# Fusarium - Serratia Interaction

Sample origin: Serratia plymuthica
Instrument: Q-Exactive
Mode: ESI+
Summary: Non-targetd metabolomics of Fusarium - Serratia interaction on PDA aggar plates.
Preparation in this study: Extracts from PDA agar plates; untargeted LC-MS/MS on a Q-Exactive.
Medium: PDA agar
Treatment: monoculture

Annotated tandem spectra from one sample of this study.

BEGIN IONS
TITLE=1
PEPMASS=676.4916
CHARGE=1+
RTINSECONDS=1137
81.0701 13 C6H9+
83.0857 7 C6H11+
85.1012 6 C6H13+
95.0856 21 C7H11+
97.1012 7 C7H13+
107.0857 4 C8H11+
109.1012 10 C8H13+
121.1011 6 C9H13+
123.1166 5 C9H15+
135.1168 6 C10H15+
211.2054 5 C14H27O+
535.4722 100 C34H63O4+
END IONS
Lipid: PE 31:1 (C36H70NO8P, [M+H]+). Only the total of carbons and double bonds is known.

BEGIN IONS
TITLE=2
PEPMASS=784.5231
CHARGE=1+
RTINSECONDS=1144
81.0702 18 C6H9+
85.1014 11 C6H13+
95.0856 28 C7H11+
97.1012 9 C7H13+
109.1012 15 C8H13+
211.2054 9 C14H27O+
236.0315 14 C11H8O6+•
239.2374 9 C16H31O+
257.2480 7 C16H33O2+
285.2420 99 C17H33O3+
313.2734 100 C19H37O3+
511.2564 7 C23H43O10S+
523.4719 70 C33H63O4+
539.2872 10 C25H47O10S+
END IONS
SQDG 14:0_16:0, C39H74O12S, [M+NH4]+; sulfoquinovosyldiacylglycerol by its class-specific fragments. The spectrum gives chain length, not branching or attachment site.

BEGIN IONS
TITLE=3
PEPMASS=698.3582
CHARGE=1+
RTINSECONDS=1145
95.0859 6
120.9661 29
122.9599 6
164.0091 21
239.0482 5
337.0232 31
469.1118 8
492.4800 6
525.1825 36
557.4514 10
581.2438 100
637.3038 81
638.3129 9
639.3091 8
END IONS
Unassigned.

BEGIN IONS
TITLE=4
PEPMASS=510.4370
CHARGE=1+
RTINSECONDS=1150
85.1014 20 C6H13+
89.0598 100
133.0859 51
177.1122 17
283.1752 18 C12H27O7+
493.4102 14 C27H57O7+ (loss of NH3)
END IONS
Likely formula C27H56O7 ([M+NH4]+, ion C27H60NO7+). Likely class: Organooxygen compounds. Estimated probability 0.98.
Possible structures for C27H56O7 [M+NH4]+ (probability): CCCCCCCCCCCCCCCOCCOCCOCCOCCOCCOCCO, p=0.50 | something else, p=0.50

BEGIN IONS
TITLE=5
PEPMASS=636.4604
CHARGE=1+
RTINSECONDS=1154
81.0701 9 C6H9+
83.0858 6 C6H11+
85.1013 8 C6H13+
95.0856 18 C7H11+
97.1012 4 C7H13+
109.1013 12 C8H13+
123.1168 7 C9H15+
211.2056 5 C14H27O+
495.4409 100 C31H59O4+
END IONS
[M+H]+ of PE 28:0, C33H66NO8P (rule-based lipid annotation).
